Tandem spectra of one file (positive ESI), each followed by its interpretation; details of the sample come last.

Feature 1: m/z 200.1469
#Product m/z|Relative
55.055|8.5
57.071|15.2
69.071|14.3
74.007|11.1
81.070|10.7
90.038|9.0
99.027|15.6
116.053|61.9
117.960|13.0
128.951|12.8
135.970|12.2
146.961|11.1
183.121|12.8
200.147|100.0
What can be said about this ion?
Ion formula C11H22NS+; adduct and structure open. (p = 0.96). Retention time: 4.4 min.
Annotated peaks: 200.147: precursor; 183.121: C11H19S+ (loss of NH3); 116.053: C5H10NS+ (loss of C6H12); 99.027: C5H7S+ (loss of C6H15N); 90.038: C3H8NS+ (loss of C8H14); 81.070: C6H9+ (loss of C5H13NS); 74.007: C2H4NS+ (loss of C9H18); 69.071: C5H9+ (loss of C6H13NS); 57.071: C4H9+ (loss of C7H13NS); 55.055: C4H7+ (loss of C7H15NS)

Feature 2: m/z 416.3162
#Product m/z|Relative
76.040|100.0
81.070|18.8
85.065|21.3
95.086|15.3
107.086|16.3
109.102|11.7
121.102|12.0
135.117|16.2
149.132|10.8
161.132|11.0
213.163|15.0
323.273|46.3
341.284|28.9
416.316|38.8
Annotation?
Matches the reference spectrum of Glycolithocholic acid. Formula C26H43NO4, ion [M+H-H2O]+, structure CC(CCC(=O)NCC(=O)O)C1CCC2C3CCC4CC(O)CCC4(C)C3CCC12C. Retention time: 4.9 min.
Annotated peaks: 416.316: precursor; 341.284: C24H37O+ (loss of C2H5NO2); 323.273: C24H35+ (loss of C2H7NO3); 213.163: C16H21+; 161.132: C12H17+; 149.132: C11H17+; 135.117: C10H15+; 121.102: C9H13+; 109.102: C8H13+; 107.086: C8H11+; 95.086: C7H11+; 85.065: C5H9O+; 81.070: C6H9+; 76.040: C2H6NO2+

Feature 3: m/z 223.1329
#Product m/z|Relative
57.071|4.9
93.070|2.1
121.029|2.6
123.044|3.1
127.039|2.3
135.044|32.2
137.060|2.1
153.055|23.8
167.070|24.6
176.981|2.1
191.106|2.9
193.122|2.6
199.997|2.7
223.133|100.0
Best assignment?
Ion formula C13H19O3+; adduct and structure open. (p = 0.99). Retention time: 6.0 min.
Annotated peaks: 223.133: precursor; 193.122: C12H17O2+ (loss of CH2O); 191.106: C12H15O2+ (loss of CH4O); 167.070: C9H11O3+ (loss of C4H8); 153.055: C8H9O3+ (loss of C5H10); 137.060: C8H9O2+ (loss of C5H10O); 135.044: C8H7O2+ (loss of C5H12O); 127.039: C6H7O3+ (loss of C7H12); 123.044: C7H7O2+ (loss of C6H12O); 121.029: C7H5O2+ (loss of C6H14O); 93.070: C7H9+ (loss of C6H10O3); 57.071: C4H9+ (loss of C9H10O3)

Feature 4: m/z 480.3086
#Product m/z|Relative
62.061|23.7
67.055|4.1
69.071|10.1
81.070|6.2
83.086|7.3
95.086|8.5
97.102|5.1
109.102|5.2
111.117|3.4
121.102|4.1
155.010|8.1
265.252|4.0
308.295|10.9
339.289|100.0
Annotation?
LPE 18:1, C23H46NO7P, [M+H]+; lysophosphatidylethanolamine by its class-specific fragments. Retention time: 6.3 min.
Annotated peaks: 339.289: C21H39O3+ (loss of C2H8NO4P); 308.295: C20H38NO+ (loss of C3H9O6P); 155.010: C3H8O5P+; 121.102: C9H13+; 109.102: C8H13+; 97.102: C7H13+; 95.086: C7H11+; 83.086: C6H11+; 81.070: C6H9+; 69.071: C5H9+; 67.055: C5H7+; 62.061: C2H8NO+

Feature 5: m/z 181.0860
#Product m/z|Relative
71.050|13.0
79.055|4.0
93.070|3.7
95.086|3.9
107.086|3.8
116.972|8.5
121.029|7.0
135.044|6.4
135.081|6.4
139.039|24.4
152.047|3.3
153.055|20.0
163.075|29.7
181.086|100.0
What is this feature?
Ion C10H13O3+, likely [M+H]+ of C10H12O3; structure open. (p = 0.81). Retention time: 4.4 min.
Annotated peaks: 181.086: precursor; 163.075: C10H11O2+ (loss of H2O); 153.055: C8H9O3+ (loss of C2H4); 152.047: C8H8O3+•; 139.039: C7H7O3+ (loss of C3H6); 135.081: C9H11O+ (loss of CH2O2); 135.044: C8H7O2+ (loss of C2H6O); 121.029: C7H5O2+ (loss of C3H8O); 107.086: C8H11+ (loss of C2H2O3); 95.086: C7H11+ (loss of C3H2O3); 93.070: C7H9+ (loss of C3H4O3); 79.055: C6H7+ (loss of C4H6O3); 71.050: C4H7O+ (loss of C6H6O2)
Possible structures for C10H12O3 [M+H]+ (probability): 1-(2,4-Dihydroxyphenyl)-1-butanone, CCCC(=O)c1ccc(O)cc1O, p=7%; 4-hydroxy-6-[(E)-pent-1-enyl]pyran-2-one, CCCC=Cc1cc(O)cc(=O)o1, p=5%; something else, p=88%

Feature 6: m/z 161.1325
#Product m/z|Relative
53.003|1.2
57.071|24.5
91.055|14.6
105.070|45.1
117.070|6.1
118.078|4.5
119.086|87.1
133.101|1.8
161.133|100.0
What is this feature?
Ion formula C12H17+; adduct and structure open. (p = 1.00). Retention time: 5.6 min.
Annotated peaks: 161.133: precursor; 119.086: C9H11+ (loss of C3H6); 117.070: C9H9+ (loss of C3H8); 105.070: C8H9+ (loss of C4H8); 91.055: C7H7+ (loss of C5H10); 57.071: C4H9+ (loss of C8H8)

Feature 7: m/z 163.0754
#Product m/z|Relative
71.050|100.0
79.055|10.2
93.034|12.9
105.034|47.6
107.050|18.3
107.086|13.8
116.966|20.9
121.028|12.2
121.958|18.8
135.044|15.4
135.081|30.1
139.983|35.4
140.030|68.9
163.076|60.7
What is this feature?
Ion formula C10H11O2+; adduct and structure open. (p = 0.98). Retention time: 4.4 min.
Annotated peaks: 163.076: precursor; 135.081: C9H11O+ (loss of CO); 135.044: C8H7O2+ (loss of C2H4); 121.028: C7H5O2+ (loss of C3H6); 107.086: C8H11+ (loss of C2O2); 107.050: C7H7O+ (loss of C3H4O); 105.034: C7H5O+ (loss of C3H6O); 93.034: C6H5O+ (loss of C4H6O); 79.055: C6H7+ (loss of C4H4O2); 71.050: C4H7O+ (loss of C6H4O)

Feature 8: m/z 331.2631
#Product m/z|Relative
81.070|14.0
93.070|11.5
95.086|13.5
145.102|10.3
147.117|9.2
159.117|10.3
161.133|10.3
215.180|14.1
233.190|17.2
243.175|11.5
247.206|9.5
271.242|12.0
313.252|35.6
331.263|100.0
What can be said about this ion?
Ion formula C22H35O2+; adduct and structure open. (p = 1.00). Retention time: 7.0 min.
Annotated peaks: 331.263: precursor; 313.252: C22H33O+ (loss of H2O); 271.242: C20H31+ (loss of C2H4O2); 247.206: C17H27O+ (loss of C5H8O); 243.175: C17H23O+ (loss of C5H12O); 233.190: C16H25O+ (loss of C6H10O); 215.180: C16H23+ (loss of C6H12O2); 161.133: C12H17+ (loss of C10H18O2); 159.117: C12H15+ (loss of C10H20O2); 147.117: C11H15+ (loss of C11H20O2); 145.102: C11H13+ (loss of C11H22O2); 95.086: C7H11+; 93.070: C7H9+; 81.070: C6H9+

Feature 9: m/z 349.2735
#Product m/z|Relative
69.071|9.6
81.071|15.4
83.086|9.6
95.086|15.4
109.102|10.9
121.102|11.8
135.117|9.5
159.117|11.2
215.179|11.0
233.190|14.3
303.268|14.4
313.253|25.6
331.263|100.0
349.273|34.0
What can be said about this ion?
Ion formula C22H37O3+; adduct and structure open. (p = 1.00). Retention time: 7.0 min.
Annotated peaks: 349.273: precursor; 331.263: C22H35O2+ (loss of H2O); 313.253: C22H33O+ (loss of 2 H2O); 233.190: C16H25O+ (loss of C6H12O2); 215.179: C16H23+ (loss of C6H14O3); 159.117: C12H15+ (loss of C10H22O3); 135.117: C10H15+; 121.102: C9H13+; 109.102: C8H13+; 95.086: C7H11+; 83.086: C6H11+; 81.071: C6H9+; 69.071: C5H9+
Possible structures for C22H38O4 [M+H-H2O]+ (probability): 7-[2-(3-hydroxydec-1-enyl)-5-oxocyclopentyl]heptanoic acid, CCCCCCCC(O)C=CC1CCC(=O)C1CCCCCCC(=O)O, p=12%; CCCCCC(O)C=CC1CCC(=O)C1CCCCC(C)(C)CC(=O)O, p=8%; something else, p=80%

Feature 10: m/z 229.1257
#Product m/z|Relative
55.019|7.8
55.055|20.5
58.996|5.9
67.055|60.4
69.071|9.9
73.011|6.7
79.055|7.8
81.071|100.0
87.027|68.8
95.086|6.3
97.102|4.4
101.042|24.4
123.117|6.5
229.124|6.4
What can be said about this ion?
Ion formula C12H21O2S+; adduct and structure open. (p = 0.99). Retention time: 4.4 min.
Annotated peaks: 229.124: precursor; 123.117: C9H15+ (loss of C3H6O2S); 101.042: C5H9S+ (loss of C7H12O2); 97.102: C7H13+ (loss of C5H8O2S); 95.086: C7H11+ (loss of C5H10O2S); 87.027: C4H7S+ (loss of C8H14O2); 81.071: C6H9+ (loss of C6H12O2S); 79.055: C6H7+ (loss of C6H14O2S); 73.011: C3H5S+ (loss of C9H16O2); 69.071: C5H9+ (loss of C7H12O2S); 67.055: C5H7+ (loss of C7H14O2S); 58.996: C2H3S+ (loss of C10H18O2); 55.055: C4H7+ (loss of C8H14O2S); 55.019: C3H3O+ (loss of C9H18OS)

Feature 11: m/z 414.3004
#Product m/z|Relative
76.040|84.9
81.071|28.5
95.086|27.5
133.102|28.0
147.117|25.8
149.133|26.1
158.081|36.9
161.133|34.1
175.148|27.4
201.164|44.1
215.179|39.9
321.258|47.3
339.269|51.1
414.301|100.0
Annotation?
Ion formula C26H40NO3+; adduct and structure open. (p = 1.00). Retention time: 5.0 min.
Annotated peaks: 414.301: precursor; 339.269: C24H35O+ (loss of C2H5NO2); 321.258: C24H33+ (loss of C2H7NO3); 215.179: C16H23+ (loss of C10H17NO3); 201.164: C15H21+; 175.148: C13H19+; 161.133: C12H17+; 158.081: C7H12NO3+; 149.133: C11H17+; 147.117: C11H15+; 133.102: C10H13+; 95.086: C7H11+; 81.071: C6H9+; 76.040: C2H6NO2+

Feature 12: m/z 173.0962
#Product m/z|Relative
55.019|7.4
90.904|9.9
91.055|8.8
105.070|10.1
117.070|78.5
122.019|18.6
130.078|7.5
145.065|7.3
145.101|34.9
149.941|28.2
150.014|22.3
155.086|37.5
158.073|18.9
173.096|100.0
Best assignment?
Ion formula C12H13O+; adduct and structure open. May be an in-source fragment. (p = 1.00). Retention time: 3.9 min.
Annotated peaks: 173.096: precursor; 158.073: C11H10O+•; 155.086: C12H11+ (loss of H2O); 145.101: C11H13+ (loss of CO); 145.065: C10H9O+ (loss of C2H4); 117.070: C9H9+ (loss of C3H4O); 105.070: C8H9+ (loss of C4H4O); 91.055: C7H7+ (loss of C5H6O); 55.019: C3H3O+ (loss of C9H10)

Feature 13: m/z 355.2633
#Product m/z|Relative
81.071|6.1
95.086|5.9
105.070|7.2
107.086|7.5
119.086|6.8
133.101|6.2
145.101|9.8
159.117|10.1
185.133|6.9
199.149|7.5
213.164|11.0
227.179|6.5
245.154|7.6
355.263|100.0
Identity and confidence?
Ion formula C24H35O2+; adduct and structure open. (p = 1.00). Retention time: 5.0 min.
Annotated peaks: 355.263: precursor; 245.154: C16H21O2+ (loss of C8H14); 227.179: C17H23+ (loss of C7H12O2); 213.164: C16H21+ (loss of C8H14O2); 199.149: C15H19+ (loss of C9H16O2); 185.133: C14H17+ (loss of C10H18O2); 159.117: C12H15+ (loss of C12H20O2); 145.101: C11H13+; 133.101: C10H13+; 119.086: C9H11+; 107.086: C8H11+; 105.070: C8H9+; 95.086: C7H11+; 81.071: C6H9+
Possible structures for C24H38O4 [M+H-2H2O]+ (probability): Apocholic acid, CC(CCC(=O)O)C1CCC2=C3CCC4CC(O)CCC4(C)C3CC(O)C21C, p=27%; CC(CCC(=O)O)C1CCC2C3C(O)CC4CCC=CC4(C)C3CC(O)C12C, p=11%; something else, p=62%

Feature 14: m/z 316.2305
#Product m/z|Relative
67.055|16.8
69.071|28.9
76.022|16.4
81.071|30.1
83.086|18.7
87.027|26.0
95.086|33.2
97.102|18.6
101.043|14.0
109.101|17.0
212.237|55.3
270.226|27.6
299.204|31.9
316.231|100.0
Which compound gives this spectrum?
Ion C17H34NO2S+, likely [M+H]+ of C17H33NO2S; structure open. (p = 0.97). Retention time: 6.3 min.
Annotated peaks: 316.231: precursor; 299.204: C17H31O2S+ (loss of NH3); 270.226: C16H32NS+ (loss of CH2O2); 212.237: C14H30N+ (loss of C3H4O2S); 109.101: C8H13+; 101.043: C5H9S+; 97.102: C7H13+; 95.086: C7H11+; 87.027: C4H7S+; 83.086: C6H11+; 81.071: C6H9+; 76.022: C2H6NS+; 69.071: C5H9+; 67.055: C5H7+
Possible structures for C17H33NO2S [M+H]+ (probability): 2-tridecyl-1,3-thiazolidine-4-carboxylic acid, CCCCCCCCCCCCCC1NC(C(=O)O)CS1, p=42%; something else, p=58%

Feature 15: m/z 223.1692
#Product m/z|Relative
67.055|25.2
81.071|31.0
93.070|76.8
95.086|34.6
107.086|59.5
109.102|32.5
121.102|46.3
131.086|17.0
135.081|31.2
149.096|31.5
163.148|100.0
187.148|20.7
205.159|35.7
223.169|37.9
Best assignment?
Ion formula C14H23O2+; adduct and structure open. (p = 1.00). Retention time: 8.1 min.
Annotated peaks: 223.169: precursor; 205.159: C14H21O+ (loss of H2O); 187.148: C14H19+ (loss of 2 H2O); 163.148: C12H19+ (loss of C2H4O2); 149.096: C10H13O+ (loss of C4H10O); 135.081: C9H11O+ (loss of C5H12O); 121.102: C9H13+ (loss of C5H10O2); 109.102: C8H13+ (loss of C6H10O2); 107.086: C8H11+ (loss of C6H12O2); 95.086: C7H11+ (loss of C7H12O2); 93.070: C7H9+ (loss of C7H14O2); 81.071: C6H9+ (loss of C8H14O2); 67.055: C5H7+ (loss of C9H16O2)

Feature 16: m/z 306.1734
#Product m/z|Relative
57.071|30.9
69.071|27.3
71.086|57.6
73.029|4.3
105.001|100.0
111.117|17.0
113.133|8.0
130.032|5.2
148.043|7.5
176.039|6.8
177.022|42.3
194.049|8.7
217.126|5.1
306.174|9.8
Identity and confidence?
Ion formula C14H28NO4S+; adduct and structure open. (p = 1.00). Retention time: 4.4 min.
Annotated peaks: 306.174: precursor; 217.126: C11H21O2S+ (loss of C3H7NO2); 194.049: C6H12NO4S+ (loss of C8H16); 177.022: C6H9O4S+ (loss of C8H19N); 176.039: C6H10NO3S+ (loss of C8H18O); 148.043: C5H10NO2S+ (loss of C9H18O2); 130.032: C5H8NOS+ (loss of C9H20O3); 113.133: C8H17+ (loss of C6H11NO4S); 111.117: C8H15+ (loss of C6H13NO4S); 105.001: C3H5O2S+; 73.029: C3H5O2+; 71.086: C5H11+; 69.071: C5H9+; 57.071: C4H9+

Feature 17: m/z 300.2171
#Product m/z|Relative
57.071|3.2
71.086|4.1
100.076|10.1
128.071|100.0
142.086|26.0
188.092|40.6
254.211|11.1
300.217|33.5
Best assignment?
Ion C16H30NO4+, likely [M+H]+ of C16H29NO4; structure open. (p = 0.99). Retention time: 4.2 min.
Annotated peaks: 300.217: precursor; 254.211: C15H28NO2+ (loss of CH2O2); 188.092: C8H14NO4+ (loss of C8H16); 142.086: C7H12NO2+ (loss of C9H18O2); 128.071: C6H10NO2+ (loss of C10H20O2); 100.076: C5H10NO+; 71.086: C5H11+
Possible structures for C16H29NO4 [M+H]+ (probability): 4-(2-ethylhexoxy)-4-oxo-2-pyrrolidin-1-ylbutanoic acid, CCCCC(CC)COC(=O)CC(C(=O)O)N1CCCC1, p=22%; CCCCC(CC)COC(=O)CCN1CCCC1C(=O)O (in silico), p=8%; something else, p=70%

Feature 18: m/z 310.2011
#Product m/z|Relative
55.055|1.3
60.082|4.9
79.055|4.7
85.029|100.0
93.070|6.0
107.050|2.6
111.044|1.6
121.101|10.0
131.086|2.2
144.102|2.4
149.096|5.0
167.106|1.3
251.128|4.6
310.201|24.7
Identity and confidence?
acylcarnitine; CAR 10:3; C17H27NO4; [M+H]+. Retention time: 3.9 min.
Annotated peaks: 310.201: precursor; 251.128: C14H19O4+ (loss of C3H9N); 149.096: C10H13O+ (loss of C7H15NO3); 121.101: C9H13+ (loss of C8H15NO4); 93.070: C7H9+; 85.029: C4H5O2+; 79.055: C6H7+; 60.082: C3H10N+

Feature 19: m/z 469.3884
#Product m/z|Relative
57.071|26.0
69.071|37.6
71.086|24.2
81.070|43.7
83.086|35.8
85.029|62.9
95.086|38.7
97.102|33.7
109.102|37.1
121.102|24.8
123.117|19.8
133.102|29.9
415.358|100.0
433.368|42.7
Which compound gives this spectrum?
Ion formula C28H53O5+; adduct and structure open. Another ion of the same compound would help confirm this. (p = 0.94). Retention time: 8.2 min.
Annotated peaks: 433.368: C28H49O3+ (loss of 2 H2O); 415.358: C28H47O2+ (loss of 3 H2O); 133.102: C10H13+; 123.117: C9H15+; 121.102: C9H13+; 109.102: C8H13+; 97.102: C7H13+; 95.086: C7H11+; 85.029: C4H5O2+; 83.086: C6H11+; 81.070: C6H9+; 71.086: C5H11+; 69.071: C5H9+; 57.071: C4H9+

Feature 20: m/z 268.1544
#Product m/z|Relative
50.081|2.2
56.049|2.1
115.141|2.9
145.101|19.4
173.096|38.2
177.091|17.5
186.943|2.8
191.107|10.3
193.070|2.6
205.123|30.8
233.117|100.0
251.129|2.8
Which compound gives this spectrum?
Ion formula C14H22NO4+; adduct and structure open. (p = 1.00). Retention time: 4.6 min.
Annotated peaks: 233.117: C14H17O3+ (loss of H2O + NH3); 205.123: C13H17O2+ (loss of CH5NO2); 191.107: C12H15O2+ (loss of C2H7NO2); 177.091: C11H13O2+ (loss of C3H9NO2); 173.096: C12H13O+ (loss of C2H9NO3); 145.101: C11H13+ (loss of C3H9NO4)

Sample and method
Organism or sample type: Homo sapiens
Mass spectrometer: Q Exactive
This injection: extract: methanol-water (4:1); method: C18 reverse phase, positive mode, Q Exactive; material: blood plasma; clinical group: healthy
Data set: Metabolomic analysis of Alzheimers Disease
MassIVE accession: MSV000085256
